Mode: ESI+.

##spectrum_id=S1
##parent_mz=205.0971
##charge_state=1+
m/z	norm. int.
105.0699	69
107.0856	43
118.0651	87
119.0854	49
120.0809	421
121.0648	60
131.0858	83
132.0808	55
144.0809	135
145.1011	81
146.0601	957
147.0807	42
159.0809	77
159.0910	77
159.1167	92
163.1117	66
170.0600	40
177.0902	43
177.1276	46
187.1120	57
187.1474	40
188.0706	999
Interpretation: Formula C11H12N2O2, ion [M+H]+. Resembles Tryptophan (NC(Cc1c[nH]c2ccccc12)C(=O)O) but not peak for peak; possibly an isomer. Alternative with the same formula: O=C(O)CNCc1c[nH]c2ccccc12. (Indoles and derivatives). Retention 0.9 min.
Fragment ions: 188.0706 C11H10NO2+ loss of NH3 | 170.0600 C11H8NO+ loss of H2O + NH3 | 159.0910 C10H11N2+ loss of CH2O2 | 146.0601 C9H8NO+ loss of C2H5NO | 144.0809 C10H10N+ loss of CH3NO2 | 132.0808 C9H10N+ loss of C2H3NO2 | 118.0651 C8H8N+ loss of C3H5NO2

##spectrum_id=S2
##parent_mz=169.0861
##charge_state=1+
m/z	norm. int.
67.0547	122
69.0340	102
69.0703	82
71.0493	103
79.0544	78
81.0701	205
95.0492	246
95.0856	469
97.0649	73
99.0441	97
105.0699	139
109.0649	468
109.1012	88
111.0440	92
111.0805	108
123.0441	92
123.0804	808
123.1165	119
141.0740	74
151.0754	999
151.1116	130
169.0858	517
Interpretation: Ion C9H13O3+, likely [M+H]+ of C9H12O3; structure open. Retention 0.9 min.
Structure candidates for C9H12O3 [M+H]+, most likely first: Epoxyoxophorone, CC1(C)CC(=O)C2OC2(C)C1=O (18%) | not listed (82%)
Fragment ions: 169.0858 C9H13O3+ precursor | 151.0754 C9H11O2+ loss of H2O | 123.0804 C8H11O+ loss of CH2O2 | 123.0441 C7H7O2+ loss of C2H6O | 111.0805 C7H11O+ loss of C2H2O2 | 111.0440 C6H7O2+ loss of C3H6O | 109.0649 C7H9O+ loss of C2H4O2 | 105.0699 C8H9+ loss of CH2O2 + H2O | 99.0441 C5H7O2+ loss of C4H6O | 97.0649 C6H9O+ loss of C3H4O2 | 95.0856 C7H11+ loss of C2H2O3 | 95.0492 C6H7O+ loss of C3H6O2 | 81.0701 C6H9+ loss of C3H4O3 | 79.0544 C6H7+ loss of C3H6O3 | 71.0493 C4H7O+ loss of C5H6O2 | 69.0703 C5H9+ | 69.0340 C4H5O+ | 67.0547 C5H7+

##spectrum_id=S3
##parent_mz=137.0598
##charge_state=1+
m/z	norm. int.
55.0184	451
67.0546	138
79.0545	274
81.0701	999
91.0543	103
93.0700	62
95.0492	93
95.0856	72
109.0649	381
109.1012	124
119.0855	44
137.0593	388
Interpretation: Composition C8H9O2+; not identified further. Retention 0.9 min.
Fragment ions: 137.0593 C8H9O2+ precursor | 109.0649 C7H9O+ loss of CO | 95.0492 C6H7O+ loss of C2H2O | 93.0700 C7H9+ loss of CO2 | 91.0543 C7H7+ loss of CH2O2 | 81.0701 C6H9+ loss of C2O2 | 79.0545 C6H7+ loss of C2H2O2 | 67.0546 C5H7+ loss of C3H2O2 | 55.0184 C3H3O+ loss of C5H6O

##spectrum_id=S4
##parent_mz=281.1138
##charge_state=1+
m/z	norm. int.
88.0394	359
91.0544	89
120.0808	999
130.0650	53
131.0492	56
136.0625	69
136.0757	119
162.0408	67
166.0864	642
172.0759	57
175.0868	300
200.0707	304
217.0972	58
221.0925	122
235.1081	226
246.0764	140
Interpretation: Asp-Phe, C13H16N2O5, [M+H]+, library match (level 2). SMILES NC(CC(=O)O)C(O)=NC(Cc1ccccc1)C(=O)O. (Organic acids and derivatives / Carboxylic acids and derivatives). Retention 1.0 min.
Fragment ions: 246.0764 C13H12NO4+ loss of H2O + NH3 | 235.1081 C12H15N2O3+ loss of CH2O2 | 221.0925 C11H13N2O3+ (piece *C(N)C(O)=NC(Cc1ccccc1)C(=O)O) | 217.0972 C12H13N2O2+ loss of CH2O2 + H2O | 200.0707 C12H10NO2+ loss of CH7NO3 | 175.0868 C10H11N2O+ | 172.0759 C11H10NO+ | 166.0864 C9H12NO2+ | 131.0492 C9H7O+ | 130.0650 C9H8N+ | 120.0808 C8H10N+ phenylalanine immonium | 91.0544 C7H7+ benzyl/tropylium | 88.0394 C3H6NO2+

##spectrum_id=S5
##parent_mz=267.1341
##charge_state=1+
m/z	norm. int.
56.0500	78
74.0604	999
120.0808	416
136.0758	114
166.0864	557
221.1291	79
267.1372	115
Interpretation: [M+H]+, C13H18N2O4, CC(O)C(N)C(=O)NC(Cc1ccccc1)C(=O)O, H-Thr-Phe-OH [level 2]. Belongs to Organic acids and derivatives / Carboxylic acids and derivatives. Retention 0.9 min.
Fragment ions: 221.1291 C12H17N2O2+ loss of CH2O2 | 166.0864 C9H12NO2+ (piece *NC(Cc1ccccc1)C(=O)O) | 136.0758 C8H10NO+ | 120.0808 C8H10N+ phenylalanine immonium | 74.0604 C3H8NO+ | 56.0500 C3H6N+

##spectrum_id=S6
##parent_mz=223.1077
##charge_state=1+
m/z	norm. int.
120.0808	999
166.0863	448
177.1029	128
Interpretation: Formula C11H14N2O3, ion [M+H]+. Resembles Glycyl-L-phenylalanine (NCC(=O)NC(Cc1ccccc1)C(=O)O) but not peak for peak; possibly an isomer. Compound class: Carboxylic acids and derivatives. Retention 0.8 min.
Fragment ions: 177.1029 C10H13N2O+ loss of CH2O2 | 166.0863 C9H12NO2+ loss of C2H3NO | 120.0808 C8H10N+

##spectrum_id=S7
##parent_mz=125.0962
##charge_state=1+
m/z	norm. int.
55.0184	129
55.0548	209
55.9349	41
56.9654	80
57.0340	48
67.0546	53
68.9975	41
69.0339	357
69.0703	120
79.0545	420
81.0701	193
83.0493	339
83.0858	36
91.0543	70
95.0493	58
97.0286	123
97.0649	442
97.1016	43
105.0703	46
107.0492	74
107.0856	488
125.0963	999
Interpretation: Composition C8H13O+; not identified further. Retention 0.8 min.
Fragment ions: 125.0963 C8H13O+ precursor | 107.0856 C8H11+ loss of H2O | 97.1016 C7H13+ loss of CO | 97.0649 C6H9O+ loss of C2H4 | 95.0493 C6H7O+ loss of C2H6 | 91.0543 C7H7+ loss of CH6O | 83.0858 C6H11+ loss of C2H2O | 83.0493 C5H7O+ loss of C3H6 | 81.0701 C6H9+ loss of C2H4O | 79.0545 C6H7+ loss of C2H6O | 69.0703 C5H9+ loss of C3H4O | 69.0339 C4H5O+ loss of C4H8 | 67.0546 C5H7+ loss of C3H6O | 57.0340 C3H5O+ loss of C5H8 | 55.0548 C4H7+ loss of C4H6O | 55.0184 C3H3O+ loss of C5H10

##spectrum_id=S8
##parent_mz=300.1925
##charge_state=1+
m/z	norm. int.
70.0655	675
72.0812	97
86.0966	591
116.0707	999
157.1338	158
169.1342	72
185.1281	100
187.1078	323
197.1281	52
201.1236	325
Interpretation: Ion C14H26N3O4+, likely [M+H]+ of C14H25N3O4; structure open. Retention 0.8 min.
Fragment ions: 201.1236 C9H17N2O3+ loss of C5H9NO | 197.1281 C10H17N2O2+ | 187.1078 C8H15N2O3+ | 185.1281 C9H17N2O2+ | 169.1342 C9H17N2O+ | 157.1338 C8H17N2O+ | 116.0707 C5H10NO2+ | 86.0966 C5H12N+ | 72.0812 C4H10N+ | 70.0655 C4H8N+

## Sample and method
Source given for the study: environmental samples
Acquired on: Q Exactive
Method: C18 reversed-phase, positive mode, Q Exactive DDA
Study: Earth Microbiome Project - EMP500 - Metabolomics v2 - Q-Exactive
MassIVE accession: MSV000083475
